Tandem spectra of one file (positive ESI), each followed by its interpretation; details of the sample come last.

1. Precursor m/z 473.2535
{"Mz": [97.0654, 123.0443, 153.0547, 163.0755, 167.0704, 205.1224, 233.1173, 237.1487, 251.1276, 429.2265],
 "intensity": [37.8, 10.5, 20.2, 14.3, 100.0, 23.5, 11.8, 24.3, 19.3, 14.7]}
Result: The ion is C27H37O7+. Estimated probability 0.99. Collision energy 27.5.
Peak assignments: m/z 429.2265 C25H33O6+ loss of C2H4O; m/z 251.1276 C14H19O4+; m/z 237.1487 C14H21O3+; m/z 233.1173 C14H17O3+; m/z 205.1224 C13H17O2+; m/z 167.0704 C9H11O3+; m/z 163.0755 C10H11O2+; m/z 153.0547 C8H9O3+; m/z 123.0443 C7H7O2+; m/z 97.0654 C6H9O+

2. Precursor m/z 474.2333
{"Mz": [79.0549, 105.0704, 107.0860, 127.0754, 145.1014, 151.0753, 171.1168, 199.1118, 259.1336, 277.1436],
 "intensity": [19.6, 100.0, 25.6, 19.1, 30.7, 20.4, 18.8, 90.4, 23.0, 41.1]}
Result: Likely formula C22H32O10 ([M+NH4]+, ion C22H36NO10+). Class: Prenol lipids. Estimated probability 0.99. Collision energy 27.5.
Peak assignments: m/z 277.1436 C16H21O4+; m/z 259.1336 C16H19O3+; m/z 199.1118 C14H15O+; m/z 171.1168 C13H15+; m/z 151.0753 C9H11O2+; m/z 145.1014 C11H13+; m/z 127.0754 C7H11O2+; m/z 107.0860 C8H11+; m/z 105.0704 C8H9+; m/z 79.0549 C6H7+

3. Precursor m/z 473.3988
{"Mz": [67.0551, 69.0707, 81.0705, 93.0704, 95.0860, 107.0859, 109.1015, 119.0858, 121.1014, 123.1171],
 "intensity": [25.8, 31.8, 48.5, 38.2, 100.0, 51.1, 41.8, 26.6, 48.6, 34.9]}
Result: Likely formula C31H52O3 ([M+H]+, ion C31H53O3+). Estimated probability 0.82. Collision energy 27.5.
Peak assignments: m/z 123.1171 C9H15+; m/z 121.1014 C9H13+; m/z 119.0858 C9H11+; m/z 109.1015 C8H13+; m/z 107.0859 C8H11+; m/z 95.0860 C7H11+; m/z 93.0704 C7H9+; m/z 81.0705 C6H9+; m/z 69.0707 C5H9+; m/z 67.0551 C5H7+

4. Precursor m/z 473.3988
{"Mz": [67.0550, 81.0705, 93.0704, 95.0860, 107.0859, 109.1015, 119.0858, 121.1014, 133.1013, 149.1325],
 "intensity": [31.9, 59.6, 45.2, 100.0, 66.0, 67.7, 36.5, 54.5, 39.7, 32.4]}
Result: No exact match. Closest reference: Protopanaxadiol, CC(C)=CCCC(C)(O)C1CCC2(C)C1C(O)CC1C3(C)CCC(O)C(C)(C)C3CCC12C ([M+H-H2O]+ 443.3884), shifted by +30.0106 (+CH2O). 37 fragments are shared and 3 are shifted. That gives C31H53O3+. Collision energy 27.5.
Peak assignments: m/z 149.1325 C11H17+; m/z 133.1013 C10H13+; m/z 121.1014 C9H13+; m/z 119.0858 C9H11+; m/z 109.1015 C8H13+; m/z 107.0859 C8H11+; m/z 95.0860 C7H11+; m/z 93.0704 C7H9+; m/z 81.0705 C6H9+; m/z 67.0550 C5H7+

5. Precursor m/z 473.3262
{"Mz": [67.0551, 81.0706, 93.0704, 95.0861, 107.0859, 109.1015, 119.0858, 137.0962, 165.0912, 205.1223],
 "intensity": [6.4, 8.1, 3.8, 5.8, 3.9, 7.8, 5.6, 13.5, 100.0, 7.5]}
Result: The ion is C29H45O5+. Class: Prenol lipids. Estimated probability 0.99. Collision energy 27.5.
Peak assignments: m/z 205.1223 C13H17O2+; m/z 165.0912 C10H13O2+; m/z 137.0962 C9H13O+; m/z 119.0858 C9H11+; m/z 109.1015 C8H13+; m/z 95.0861 C7H11+; m/z 81.0706 C6H9+; m/z 67.0551 C5H7+

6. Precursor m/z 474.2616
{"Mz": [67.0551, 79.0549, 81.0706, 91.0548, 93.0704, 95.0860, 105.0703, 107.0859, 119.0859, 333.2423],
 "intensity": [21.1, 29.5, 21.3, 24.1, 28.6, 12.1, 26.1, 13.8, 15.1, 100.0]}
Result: Level 3: LPE 18:4 | C23H40NO7P | [M+H]+. The chain is known only by its carbons and double bonds. Collision energy 27.5.
Peak assignments: m/z 333.2423 C21H33O3+; m/z 119.0859 C9H11+; m/z 107.0859 C8H11+; m/z 105.0703 C8H9+; m/z 95.0860 C7H11+; m/z 93.0704 C7H9+; m/z 91.0548 C7H7+; m/z 81.0706 C6H9+; m/z 79.0549 C6H7+; m/z 67.0551 C5H7+

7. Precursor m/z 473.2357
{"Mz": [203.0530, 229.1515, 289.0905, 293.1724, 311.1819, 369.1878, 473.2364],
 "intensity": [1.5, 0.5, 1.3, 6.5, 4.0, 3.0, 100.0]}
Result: Likely formula C21H38O10 ([M+Na]+, ion C21H38NaO10+). Estimated probability 0.99. Collision energy 27.5.
Peak assignments: m/z 473.2364 C21H38NaO10+ precursor; m/z 369.1878 C17H30NaO7+; m/z 293.1724 C15H26NaO4+; m/z 289.0905 C10H18NaO8+; m/z 203.0530 C6H12NaO6+

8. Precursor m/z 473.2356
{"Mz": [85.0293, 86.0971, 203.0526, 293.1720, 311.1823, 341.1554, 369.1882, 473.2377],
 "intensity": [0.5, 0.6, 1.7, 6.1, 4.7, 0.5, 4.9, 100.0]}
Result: Likely formula C21H38O10 ([M+Na]+, ion C21H38NaO10+). Estimated probability 0.99. Collision energy 27.5.
Peak assignments: m/z 473.2377 C21H38NaO10+ precursor; m/z 369.1882 C17H30NaO7+; m/z 293.1720 C15H26NaO4+; m/z 203.0526 C6H12NaO6+; m/z 85.0293 C4H5O2+

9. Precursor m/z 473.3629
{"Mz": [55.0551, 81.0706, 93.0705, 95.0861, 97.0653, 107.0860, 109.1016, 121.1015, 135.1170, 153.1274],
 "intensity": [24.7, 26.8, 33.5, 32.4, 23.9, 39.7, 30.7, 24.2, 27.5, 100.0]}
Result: The ion is C30H49O4+. Estimated probability 1.00. Collision energy 27.5.
Peak assignments: m/z 153.1274 C10H17O+; m/z 135.1170 C10H15+; m/z 121.1015 C9H13+; m/z 109.1016 C8H13+; m/z 107.0860 C8H11+; m/z 97.0653 C6H9O+; m/z 95.0861 C7H11+; m/z 93.0705 C7H9+; m/z 81.0706 C6H9+; m/z 55.0551 C4H7+

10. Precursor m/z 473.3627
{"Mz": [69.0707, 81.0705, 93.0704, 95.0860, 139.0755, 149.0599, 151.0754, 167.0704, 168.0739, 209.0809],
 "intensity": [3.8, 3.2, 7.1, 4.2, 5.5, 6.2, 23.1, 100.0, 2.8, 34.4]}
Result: The ion is C30H49O4+. Class: Prenol lipids. Estimated probability 1.00. Collision energy 27.5.
Peak assignments: m/z 209.0809 C11H13O4+; m/z 167.0704 C9H11O3+; m/z 151.0754 C9H11O2+; m/z 149.0599 C9H9O2+; m/z 139.0755 C8H11O2+; m/z 95.0860 C7H11+; m/z 93.0704 C7H9+

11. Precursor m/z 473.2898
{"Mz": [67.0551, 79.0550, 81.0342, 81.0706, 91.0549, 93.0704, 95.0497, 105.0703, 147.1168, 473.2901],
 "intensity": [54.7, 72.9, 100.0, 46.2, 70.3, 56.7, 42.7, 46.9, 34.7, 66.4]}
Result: The ion is C28H41O6+. Estimated probability 0.98. Collision energy 27.5.
Peak assignments: m/z 473.2901 C28H41O6+ precursor; m/z 147.1168 C11H15+; m/z 105.0703 C8H9+; m/z 95.0497 C6H7O+; m/z 93.0704 C7H9+; m/z 91.0549 C7H7+; m/z 81.0706 C6H9+; m/z 81.0342 C5H5O+; m/z 79.0550 C6H7+; m/z 67.0551 C5H7+

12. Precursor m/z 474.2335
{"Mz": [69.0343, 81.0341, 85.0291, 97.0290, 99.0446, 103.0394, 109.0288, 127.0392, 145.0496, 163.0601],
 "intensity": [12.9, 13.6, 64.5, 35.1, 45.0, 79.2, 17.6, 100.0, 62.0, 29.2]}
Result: Likely formula C22H32O10 ([M+NH4]+, ion C22H36NO10+). Estimated probability 0.97. Collision energy 27.5.
Peak assignments: m/z 163.0601 C6H11O5+; m/z 145.0496 C6H9O4+; m/z 127.0392 C6H7O3+; m/z 109.0288 C6H5O2+; m/z 103.0394 C4H7O3+; m/z 99.0446 C5H7O2+; m/z 97.0290 C5H5O2+; m/z 85.0291 C4H5O2+; m/z 81.0341 C5H5O+; m/z 69.0343 C4H5O+

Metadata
Organism listed for the study: Schisandra chinensis
Acquired on: Q Exactive
Project: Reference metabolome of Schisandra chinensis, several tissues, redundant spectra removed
